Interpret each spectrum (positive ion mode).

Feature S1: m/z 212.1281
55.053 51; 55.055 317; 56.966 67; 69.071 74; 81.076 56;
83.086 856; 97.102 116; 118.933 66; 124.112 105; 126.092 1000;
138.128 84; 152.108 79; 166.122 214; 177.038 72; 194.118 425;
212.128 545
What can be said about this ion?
Fragment formulas: 194.118 C11H16NO2+, 126.092 C7H12NO+, 83.086 C6H11+, 55.055 C4H7+. C11H18NO3+; most likely C11H17NO3 as [M+H]+. No structure assigned. Elutes at 199 s.

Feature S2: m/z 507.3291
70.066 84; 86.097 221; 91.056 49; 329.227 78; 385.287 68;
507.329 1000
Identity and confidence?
Unknown. Elutes at 199 s.

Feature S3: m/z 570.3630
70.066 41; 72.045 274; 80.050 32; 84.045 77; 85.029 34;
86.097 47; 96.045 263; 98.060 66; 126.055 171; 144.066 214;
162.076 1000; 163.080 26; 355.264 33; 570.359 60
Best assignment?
Assigned ions: 162.076 C6H12NO4+, 72.045 C3H6NO+. C30H52NO9+; most likely C30H51NO9 as [M+H]+. No structure assigned. Class: Steroids and steroid derivatives. Elutes at 213 s.

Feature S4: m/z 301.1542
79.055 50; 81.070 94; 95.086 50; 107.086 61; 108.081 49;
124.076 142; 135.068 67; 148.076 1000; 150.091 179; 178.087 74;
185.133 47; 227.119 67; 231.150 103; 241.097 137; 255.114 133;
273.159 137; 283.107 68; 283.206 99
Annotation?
Peaks explained: 150.091 C9H12NO+, 148.076 C9H10NO+, 124.076 C7H10NO+. Ion formula C17H21N2O3+; adduct and structure open. Elutes at 211 s.

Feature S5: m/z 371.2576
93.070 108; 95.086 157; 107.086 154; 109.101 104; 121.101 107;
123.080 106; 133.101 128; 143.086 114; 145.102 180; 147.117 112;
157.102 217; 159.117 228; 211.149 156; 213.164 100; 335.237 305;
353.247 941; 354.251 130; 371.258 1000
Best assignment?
Main product ions: 353.247 C24H33O2+, 335.237 C24H31O+, 159.117 C12H15+, 157.102 C12H13+. Ion formula C24H35O3+; adduct and structure open. Class: Steroids and steroid derivatives. Elutes at 220 s.

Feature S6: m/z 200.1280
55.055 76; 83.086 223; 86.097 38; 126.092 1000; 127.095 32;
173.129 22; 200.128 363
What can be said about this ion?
Assigned ions: 126.092 C7H12NO+, 83.086 C6H11+. C10H18NO3+; most likely C10H17NO3 as [M+H]+. No structure assigned. Elutes at 197 s.

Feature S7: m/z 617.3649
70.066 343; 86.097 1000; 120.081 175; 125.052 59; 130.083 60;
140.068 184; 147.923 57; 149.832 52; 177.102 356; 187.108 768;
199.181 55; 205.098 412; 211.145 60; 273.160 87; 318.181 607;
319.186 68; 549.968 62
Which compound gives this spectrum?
Assigned ions: 205.098 C11H13N2O2+, 187.108 C8H15N2O3+, 86.097 C5H12N+. C31H49N6O7+; most likely C31H48N6O7 as [M+H]+. No structure assigned. Class: Polypeptides. Elutes at 215 s.

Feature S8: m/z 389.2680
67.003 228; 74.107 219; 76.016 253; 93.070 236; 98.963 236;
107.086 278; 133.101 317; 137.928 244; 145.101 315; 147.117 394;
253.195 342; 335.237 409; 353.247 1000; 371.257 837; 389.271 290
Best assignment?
Fragments: 353.247 C24H33O2+, 335.237 C24H31O+, 253.195 C19H25+, 147.117 C11H15+, 145.101 C11H13+, 133.101 C10H13+. Ion formula C24H37O4+; adduct and structure open. Class: Steroids and steroid derivatives. Elutes at 209 s.
Possible structures (probability): 9(11),(5beta)-Cholenic acid-3alpha-ol-12-one, CC(CCC(=O)O)C1CCC2C3CCC4CC(O)CCC4(C)C3=CC(=O)C12C as [M+H]+ (9%); CC(C=CC(=O)O)C1CCC2C3C(=O)CC4CC(O)CCC4(C)C3CCC12C as [M+H]+ (8%); 3alpha,6beta,7beta-Trihydroxy-5beta-chol-22-en-24-oic Acid, CC(C=CC(=O)O)C1CCC2C3C(O)C(O)C4CC(O)CCC4(C)C3CCC12C as [M+H-H2O]+ (5%); not listed (78%)

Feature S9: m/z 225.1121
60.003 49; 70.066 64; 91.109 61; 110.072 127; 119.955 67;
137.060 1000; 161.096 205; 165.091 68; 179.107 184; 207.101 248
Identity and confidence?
Peaks explained: 207.101 C12H15O3+, 179.107 C11H15O2+, 161.096 C11H13O+, 137.060 C8H9O2+. C12H17O4+; most likely C12H16O4 as [M+H]+. No structure assigned. Elutes at 200 s.

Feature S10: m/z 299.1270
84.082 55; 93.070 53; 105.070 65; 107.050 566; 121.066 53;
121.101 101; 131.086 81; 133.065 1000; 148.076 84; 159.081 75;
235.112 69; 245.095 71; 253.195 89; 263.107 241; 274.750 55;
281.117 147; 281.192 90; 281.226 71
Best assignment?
Assigned ions: 281.117 C18H17O3+, 263.107 C18H15O2+, 133.065 C9H9O+, 107.050 C7H7O+. C18H18O4, [M+H]+: Enterolactone or an isomer (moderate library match). O=C1OCC(Cc2cccc(O)c2)C1Cc1cccc(O)c1. Belongs to Lignans, neolignans and related compounds > Furanoid lignans. Elutes at 216 s.

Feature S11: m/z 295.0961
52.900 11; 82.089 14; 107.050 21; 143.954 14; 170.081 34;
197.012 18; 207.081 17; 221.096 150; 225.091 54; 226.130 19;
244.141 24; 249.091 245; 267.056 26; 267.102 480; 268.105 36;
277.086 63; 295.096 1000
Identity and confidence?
Ion formula C18H15O4+; adduct and structure open. Elutes at 203 s.

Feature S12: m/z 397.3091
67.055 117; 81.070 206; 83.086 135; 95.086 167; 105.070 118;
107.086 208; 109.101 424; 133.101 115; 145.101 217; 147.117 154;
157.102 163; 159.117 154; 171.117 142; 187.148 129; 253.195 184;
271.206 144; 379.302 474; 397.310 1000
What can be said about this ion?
Main product ions: 379.302 C27H39O+, 109.101 C8H13+. Ion formula C27H41O2+; adduct and structure open. Class: Steroids and steroid derivatives. Elutes at 217 s.

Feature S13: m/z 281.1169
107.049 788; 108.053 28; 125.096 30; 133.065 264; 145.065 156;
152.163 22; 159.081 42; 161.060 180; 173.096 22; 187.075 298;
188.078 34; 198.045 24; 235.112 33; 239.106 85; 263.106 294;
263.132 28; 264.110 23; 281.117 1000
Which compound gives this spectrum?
Main product ions: 263.106 C18H15O2+, 187.075 C12H11O2+, 161.060 C10H9O2+, 145.065 C10H9O+, 133.065 C9H9O+, 107.049 C7H7O+. Ion formula C18H17O3+; adduct and structure open. Elutes at 195 s.

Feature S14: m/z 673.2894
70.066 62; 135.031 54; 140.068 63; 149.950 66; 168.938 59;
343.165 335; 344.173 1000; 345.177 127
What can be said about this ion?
No confident match or formula. Elutes at 204 s.

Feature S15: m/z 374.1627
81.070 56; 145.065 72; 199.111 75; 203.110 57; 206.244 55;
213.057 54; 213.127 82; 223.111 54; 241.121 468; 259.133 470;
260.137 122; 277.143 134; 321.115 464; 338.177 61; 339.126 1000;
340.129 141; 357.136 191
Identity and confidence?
Fragment formulas: 339.126 C17H23O5S+, 259.133 C16H19O3+. C17H28NO6S+; most likely C17H24O6S as [M+NH4]+. No structure assigned. Elutes at 207 s.

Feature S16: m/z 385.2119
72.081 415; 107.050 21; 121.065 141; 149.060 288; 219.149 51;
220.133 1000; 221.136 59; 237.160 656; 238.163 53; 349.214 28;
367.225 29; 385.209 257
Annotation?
Fragment formulas: 237.160 C13H21N2O2+, 220.133 C13H18NO2+, 72.081 C4H10N+. Ion formula C22H29N2O4+; adduct and structure open. Elutes at 210 s.

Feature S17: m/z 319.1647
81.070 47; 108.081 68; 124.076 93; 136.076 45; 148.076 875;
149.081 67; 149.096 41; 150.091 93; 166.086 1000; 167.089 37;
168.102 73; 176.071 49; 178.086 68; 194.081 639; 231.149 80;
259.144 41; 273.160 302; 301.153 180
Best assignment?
Assigned ions: 273.160 C16H21N2O2+, 194.081 C10H12NO3+, 166.086 C9H12NO2+, 148.076 C9H10NO+. C17H23N2O4+; most likely C17H22N2O4 as [M+H]+. No structure assigned. Elutes at 215 s.

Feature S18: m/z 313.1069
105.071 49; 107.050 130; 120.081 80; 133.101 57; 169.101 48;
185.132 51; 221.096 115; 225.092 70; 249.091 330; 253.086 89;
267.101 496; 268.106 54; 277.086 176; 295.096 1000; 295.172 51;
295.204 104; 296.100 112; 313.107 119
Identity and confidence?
Fragment formulas: 295.096 C18H15O4+, 277.086 C18H13O3+, 267.101 C17H15O3+, 249.091 C17H13O2+. C18H17O5+; most likely C18H16O5 as [M+H]+. No structure assigned. Elutes at 203 s.

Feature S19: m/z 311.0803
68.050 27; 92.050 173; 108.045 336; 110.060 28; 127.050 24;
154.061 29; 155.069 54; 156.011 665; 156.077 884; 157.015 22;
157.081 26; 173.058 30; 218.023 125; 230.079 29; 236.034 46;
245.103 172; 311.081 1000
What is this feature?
Assigned ions: 156.077 C6H10N3O2+, 156.011 C6H6NO2S+, 108.045 C6H6NO+. [M+H]+, C12H14N4O4S, O(C)c1cc(NS(=O)(=O)c2ccc(N)cc2)nc(OC)n1, Sulfadimethoxine [level 2] Ambiguous: Sulfadoxine (COc1ncnc(NS(=O)(=O)c2ccc(N)cc2)c1OC) fits too. Class: Benzenoids / Benzene and substituted derivatives. Elutes at 217 s.

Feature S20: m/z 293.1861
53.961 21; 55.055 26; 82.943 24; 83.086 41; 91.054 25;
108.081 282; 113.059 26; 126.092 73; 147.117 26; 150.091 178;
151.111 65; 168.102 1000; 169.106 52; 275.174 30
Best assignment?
Ion formula C16H25N2O3+; adduct and structure open. Elutes at 221 s.

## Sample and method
Sample origin: Rattus norvegicus
Mass spectrometer: Q Exactive
Material: feces
Strain: Sprague Dawley
Latitude and longitude as deposited: 42.06 N, 87.67 W
Treatment: control diet
Method: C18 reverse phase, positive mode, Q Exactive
Time: time point 3
Sleep: ad libitum
Extract: methanol-water methanol-water (1:1)
Dataset: ONR Primary - Stool and Plasma
Accession: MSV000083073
